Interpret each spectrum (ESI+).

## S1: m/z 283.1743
strong (>30%): 89.0596 [C4H9O2+] 133.0859 [C6H13O3+]
medium (5-30%): 83.0854 [C6H11+] 95.0854 [C7H11+] 121.1011 [C9H13+] 231.8992
weak (<5%): 69.0701 [C5H9+] 81.0699 [C6H9+] 109.1011 [C8H13+] 177.1120 213.8884 236.8781 241.8836 259.8945
Call: Ion formula C12H27O7+; adduct and structure open. Class: Organooxygen compounds. Possibly formed in the source. Confidence 1.00. RT 444 s.

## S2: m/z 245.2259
strong (>30%): 245.2261 [precursor]
medium (5-30%): 67.0545 [C5H7+] 81.0700 [C6H9+] 93.0698 [C7H9+] 95.0855 [C7H11+] 107.0854 [C8H11+] 119.0854 [C9H11+] 121.1010 [C9H13+] 133.1010 [C10H13+] 147.1167 [C11H15+ (loss of C7H14)] 149.1324 [C11H17+ (loss of C7H12)] 161.1324 [C12H17+ (loss of C6H12)] 163.1480 [C12H19+ (loss of C6H10)] 175.1480 [C13H19+ (loss of C5H10)]
Call: Ion formula C18H29+; adduct and structure open. Confidence 1.00. RT 445 s.

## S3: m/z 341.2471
strong (>30%): 57.0703 [C4H9+] 71.0858 [C5H11+] 309.2202 [C22H29O+ (loss of CH4O)] 341.2474 [precursor]
medium (5-30%): 69.0701 [C5H9+] 81.0699 [C6H9+] 85.1013 [C6H13+] 95.0855 [C7H11+] 117.0698 [C9H9+] 129.0696 [C10H9+] 131.0851 [C10H11+] 143.0853 [C11H11+] 267.2105 [C20H27+ (loss of C3H6O2)] 291.2094 [C22H27+ (loss of CH6O2)]
Call: Tentative composition C23H33O2+. Confidence 0.57. RT 445 s.

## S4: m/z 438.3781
strong (>30%): 89.0597 133.0858 239.1487 [C10H23O6+]
medium (5-30%): 71.0494 [C4H7O+] 151.0965 [C6H15O4+] 177.1120 319.1940 337.2045
weak (<5%): 57.0703 [C4H9+] 71.0858 99.0440 107.0703 195.1225 [C8H19O5+] 240.1520
Call: C23H52NO6+; most likely C23H48O6 as [M+NH4]+. No structure assigned. Class: Organooxygen compounds. Confidence 0.97. RT 445 s.
Candidates for C23H48O6 [M+NH4]+, with the chance of each: 2-[2-[2-[2-(2-tridecoxyethoxy)ethoxy]ethoxy]ethoxy]ethanol, CCCCCCCCCCCCCOCCOCCOCCOCCOCCO, p=0.14; CCCCCCCCCCCC(C)OCCOCCOCCOCCOCCO (in silico), p=0.09; CCCCCCCC(CCCCC)OCCOCCOCCOCCOCCO, p=0.03; none of these, p=0.74

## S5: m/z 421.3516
strong (>30%): 89.0596 133.0858
medium (5-30%): 155.0102 177.1123 183.0414 195.1224 [C8H19O5+] 239.1480 [C10H23O6+]
weak (<5%): 57.0704 71.0857 98.9837 107.0702 151.0969 184.0733 240.1510
Call: C23H49O6+; most likely C23H48O6 as [M+H]+. No structure assigned. Class: Organooxygen compounds. Confidence 0.94. RT 446 s.
Candidates for C23H48O6 [M+H]+, with the chance of each: 2-[2-[2-[2-(2-tridecoxyethoxy)ethoxy]ethoxy]ethoxy]ethanol, CCCCCCCCCCCCCOCCOCCOCCOCCOCCO, p=0.12; CCCCCCCCCCCC(C)OCCOCCOCCOCCOCCO (in silico), p=0.03; none of these, p=0.85

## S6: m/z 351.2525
strong (>30%): 83.0855 [C6H11+] 189.1122 [C9H17O4+] 319.2259 [C20H31O3+ (loss of CH4O)] 333.2414 [C21H33O3+ (loss of H2O)] 351.2538 [precursor]
medium (5-30%): 67.0545 [C5H7+] 69.0701 [C5H9+] 93.0695 [C7H9+] 95.0856 [C7H11+] 111.0802 [C7H11O+] 119.0852 [C9H11+] 139.0751 [C8H11O2+] 147.1165 [C11H15+] 301.2155 [C20H29O2+ (loss of CH6O2)]
Call: Ion formula C21H35O4+; adduct and structure open. Confidence 0.99. RT 446 s.

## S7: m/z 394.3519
strong (>30%): 89.0596 133.0857 195.1225 [C8H19O5+]
medium (5-30%): 107.0702 [C4H11O3+] 151.0970 [C6H15O4+] 177.1120
weak (<5%): 71.0859 196.1259 320.1952
Call: C21H48NO5+; most likely C21H44O5 as [M+NH4]+. No structure assigned. Class: Organooxygen compounds. Confidence 0.98. RT 446 s.
Candidates for C21H44O5 [M+NH4]+, with the chance of each: 2-[2-[2-(2-tridecoxyethoxy)ethoxy]ethoxy]ethanol, CCCCCCCCCCCCCOCCOCCOCCOCCO, p=0.13; 2-[2-[2-(2-tridecan-7-yloxyethoxy)ethoxy]ethoxy]ethanol, CCCCCCC(CCCCCC)OCCOCCOCCOCCO, p=0.06; CCCCCCCCCCCC(C)OCCOCCOCCOCCO (in silico), p=0.04; none of these, p=0.77

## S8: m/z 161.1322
strong (>30%): 161.1323 [precursor]
medium (5-30%): 67.0545 [C5H7+ (loss of C7H10)] 79.0543 [C6H7+ (loss of C6H10)] 81.0700 [C6H9+ (loss of C6H8)] 91.0541 [C7H7+ (loss of C5H10)] 93.0698 [C7H9+ (loss of C5H8)] 95.0854 [C7H11+ (loss of C5H6)] 105.0698 [C8H9+ (loss of C4H8)] 117.0697 [C9H9+ (loss of C3H8)] 119.0853 [C9H11+ (loss of C3H6)] 133.1009 [C10H13+ (loss of C2H4)]
weak (<5%): 78.9306 111.9681 119.9570
Call: Ion formula C12H17+; adduct and structure open. Confidence 0.99. RT 449 s.

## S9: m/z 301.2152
strong (>30%): 71.0858 [C5H11+] 99.0802 [C6H11O+] 141.1274 [C9H17O+] 169.1007 [C13H13+] 187.1113 [C13H15O+] 301.2159 [precursor]
medium (5-30%): 117.0698 [C9H9+] 119.0854 [C9H11+] 129.0695 [C10H9+] 143.0851 [C11H11+] 185.1325 [C14H17+] 203.1427 [C14H19O+ (loss of C6H10O)] 217.1582 [C15H21O+ (loss of C5H8O)] 283.2047 [C20H27O+ (loss of H2O)]
Call: Ion formula C20H29O2+; adduct and structure open. Confidence 0.99. RT 449 s.

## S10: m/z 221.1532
strong (>30%): 79.0543 [C6H7+] 81.0700 [C6H9+] 93.0697 [C7H9+] 95.0854 [C7H11+] 107.0856 [C8H11+] 119.0852 [C9H11+] 121.1012 [C9H13+] 133.1009 [C10H13+ (loss of C4H8O2)] 138.9588 147.1168 [C11H15+ (loss of C3H6O2)] 156.9694 161.1328 [C12H17+ (loss of C2H4O2)] 179.1426 [C12H19O+ (loss of C2H2O)] 221.1528 [precursor]
Call: Ion formula C14H21O2+; adduct and structure open. Confidence 1.00. RT 450 s.

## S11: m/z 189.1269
strong (>30%): 189.1273 [precursor]
medium (5-30%): 81.0700 [C6H9+] 91.0542 [C7H7+ (loss of C6H10O)] 105.0700 [C8H9+ (loss of C5H8O)] 107.0491 [C7H7O+ (loss of C6H10)] 107.0602 107.0854 [C8H11+ (loss of C5H6O)] 119.0854 [C9H11+ (loss of C4H6O)] 121.0649 [C8H9O+ (loss of C5H8)] 133.0648 [C9H9O+ (loss of C4H8)] 133.1007 [C10H13+ (loss of C3H4O)] 147.1163 [C11H15+ (loss of C2H2O)] 148.0865 172.0870
Call: Ion formula C13H17O+; adduct and structure open. Confidence 0.99. RT 450 s.

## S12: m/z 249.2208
strong (>30%): 69.0702 [C5H9+] 81.0336 [C5H5O+] 81.0700 [C6H9+] 95.0490 [C6H7O+] 151.1117 [C10H15O+ (loss of C7H14)] 249.2209 [precursor]
medium (5-30%): 55.0547 [C4H7+] 67.0545 [C5H7+] 93.0699 [C7H9+] 95.0855 [C7H11+] 97.1011 [C7H13+] 107.0854 [C8H11+] 109.1011 [C8H13+] 133.1011 [C10H13+]
Call: Ion formula C17H29O+; adduct and structure open. Confidence 1.00. RT 452 s.

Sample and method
Source: Mus musculus
MS platform: Q Exactive
Preparation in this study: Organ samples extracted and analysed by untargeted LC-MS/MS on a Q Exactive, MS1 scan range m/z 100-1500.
Sample metadata: material: heart; sex: female
Project: ABX 3D Mouse Plates 22-28
